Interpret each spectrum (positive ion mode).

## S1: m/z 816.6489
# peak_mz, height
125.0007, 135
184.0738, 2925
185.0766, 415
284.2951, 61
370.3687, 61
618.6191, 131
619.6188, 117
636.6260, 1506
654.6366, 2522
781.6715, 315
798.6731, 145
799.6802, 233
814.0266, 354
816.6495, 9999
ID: Level 3: PC 38:1 | C46H90NO8P | [M+H]+. Only the total of carbons and double bonds is known. tR 494 s.
Assigned peaks: 125.0007 = C2H6O4P+; 184.0738 = C5H15NO4P+; 618.6191 = C41H80NO2+; 619.6188 = C45H79+; 816.6495 = C46H91NO8P+ (precursor)

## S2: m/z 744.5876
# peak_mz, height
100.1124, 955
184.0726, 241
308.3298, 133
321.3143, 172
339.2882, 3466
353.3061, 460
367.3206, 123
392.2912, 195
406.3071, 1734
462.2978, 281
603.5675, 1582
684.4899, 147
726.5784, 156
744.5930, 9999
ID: The ion is C42H83NO7P+. tR 488 s.
Assigned peaks: 100.1124 = C6H14N+; 184.0726 = C5H15NO4P+; 321.3143 = C22H41O+; 339.2882 = C21H39O3+; 353.3061 = C22H41O3+; 392.2912 = C20H43NO4P+; 406.3071 = C21H45NO4P+; 462.2978 = C23H45NO6P+; 726.5784 = C42H81NO6P+ (H2O lost); 744.5930 = C42H83NO7P+ (precursor)

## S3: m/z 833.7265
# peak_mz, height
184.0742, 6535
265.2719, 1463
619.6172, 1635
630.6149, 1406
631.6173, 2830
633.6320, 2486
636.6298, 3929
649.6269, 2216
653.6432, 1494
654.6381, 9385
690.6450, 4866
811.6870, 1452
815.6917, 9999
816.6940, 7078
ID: No annotation. tR 496 s.

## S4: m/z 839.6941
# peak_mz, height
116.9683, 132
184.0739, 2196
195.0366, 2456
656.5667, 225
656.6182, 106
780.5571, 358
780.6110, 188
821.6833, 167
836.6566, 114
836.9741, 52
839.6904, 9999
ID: Level 3: SM 44:3;O2 | C49H95N2O6P | [M+H]+. tR 486 s.
Assigned peaks: 184.0739 = C5H15NO4P+

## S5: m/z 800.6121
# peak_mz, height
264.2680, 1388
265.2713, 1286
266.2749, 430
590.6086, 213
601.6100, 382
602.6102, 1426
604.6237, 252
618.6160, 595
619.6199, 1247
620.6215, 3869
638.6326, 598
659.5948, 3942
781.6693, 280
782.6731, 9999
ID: Level 3: PE 40:2 | C45H86NO8P | [M+H]+. Sum composition; the individual chains are not resolved. tR 489 s.
Assigned peaks: 264.2680 = C18H34N+; 659.5948 = C43H79O4+

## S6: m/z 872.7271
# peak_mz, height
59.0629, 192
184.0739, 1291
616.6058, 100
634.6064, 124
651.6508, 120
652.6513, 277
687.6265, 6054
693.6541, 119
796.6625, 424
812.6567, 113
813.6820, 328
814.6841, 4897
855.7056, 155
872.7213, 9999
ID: Unknown. tR 487 s.

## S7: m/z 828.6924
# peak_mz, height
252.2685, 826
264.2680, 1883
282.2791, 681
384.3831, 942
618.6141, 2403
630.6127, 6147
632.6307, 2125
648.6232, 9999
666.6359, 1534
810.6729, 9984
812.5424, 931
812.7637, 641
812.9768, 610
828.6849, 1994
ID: Likely formula C48H93NO9 ([M+H]+, ion C48H94NO9+). tR 494 s.
Assigned peaks: 252.2685 = C17H34N+; 264.2680 = C18H34N+; 282.2791 = C18H36NO+; 384.3831 = C24H50NO2+; 618.6141 = C45H78+•; 630.6127 = C46H78+•; 632.6307 = C46H80+•; 648.6232 = C46H80O+•; 666.6359 = C46H82O2+•; 828.6849 = C48H94NO9+ (precursor)

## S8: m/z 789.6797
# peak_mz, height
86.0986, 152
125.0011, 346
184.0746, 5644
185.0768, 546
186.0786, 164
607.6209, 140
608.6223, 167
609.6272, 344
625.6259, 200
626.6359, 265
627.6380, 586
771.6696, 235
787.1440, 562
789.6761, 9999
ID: Level 3: SM 40:0;O2 | C45H93N2O6P | [M+H]+. Only the total of carbons and double bonds is known. tR 486 s.
Assigned peaks: 125.0011 = C2H6O4P+; 184.0746 = C5H15NO4P+; 609.6272 = C39H81N2O2+; 627.6380 = C39H83N2O3+

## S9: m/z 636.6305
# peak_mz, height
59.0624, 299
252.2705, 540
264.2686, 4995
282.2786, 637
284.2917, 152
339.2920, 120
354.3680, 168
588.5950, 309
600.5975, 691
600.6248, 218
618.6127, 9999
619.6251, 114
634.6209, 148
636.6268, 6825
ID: ceramide; Cer 18:1;O2/23:0; C41H81NO3; [M+H]+. Double-bond positions are not determined. tR 493 s.
Assigned peaks: 252.2705 = C17H34N+; 264.2686 = C18H34N+; 282.2786 = C18H36NO+

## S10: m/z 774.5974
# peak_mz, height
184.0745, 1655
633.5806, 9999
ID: The ion is C43H85NO8P+. tR 486 s.
Assigned peaks: 184.0745 = C5H15NO4P+; 633.5806 = C41H77O4+

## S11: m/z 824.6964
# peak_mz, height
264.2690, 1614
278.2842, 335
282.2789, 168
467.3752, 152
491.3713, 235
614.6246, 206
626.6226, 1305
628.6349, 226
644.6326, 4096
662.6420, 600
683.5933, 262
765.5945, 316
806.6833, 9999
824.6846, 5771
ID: Lipid HexCer 43:2;O2 (C49H93NO8, [M+H]+); chains and positions are not fixed. tR 494 s.
Assigned peaks: 264.2690 = C18H34N+; 626.6226 = C43H80NO+; 644.6326 = C43H82NO2+; 662.6420 = C43H84NO3+; 806.6833 = C49H92NO7+ (H2O lost)

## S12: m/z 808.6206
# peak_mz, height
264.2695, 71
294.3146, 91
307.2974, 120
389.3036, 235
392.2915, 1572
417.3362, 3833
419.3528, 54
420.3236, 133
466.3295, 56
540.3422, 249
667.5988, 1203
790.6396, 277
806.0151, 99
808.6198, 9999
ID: Likely formula C47H86NO7P ([M+H]+, ion C47H87NO7P+). tR 493 s.
Assigned peaks: 389.3036 = C25H41O3+; 392.2915 = C20H43NO4P+; 417.3362 = C27H45O3+; 540.3422 = C29H51NO6P+; 808.6198 = C47H87NO7P+ (precursor)

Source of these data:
Sample origin: Mus musculus
Study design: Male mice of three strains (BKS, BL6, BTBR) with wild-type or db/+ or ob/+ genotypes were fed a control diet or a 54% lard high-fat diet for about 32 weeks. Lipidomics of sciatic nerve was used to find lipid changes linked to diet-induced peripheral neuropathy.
Genotype: wild type
Material: sciatic nerve
Strain: BTBR
Treatment: high-fat diet (54% kcal lard)
Method: QTOF positive mode
Time: 36 weeks of age
Project: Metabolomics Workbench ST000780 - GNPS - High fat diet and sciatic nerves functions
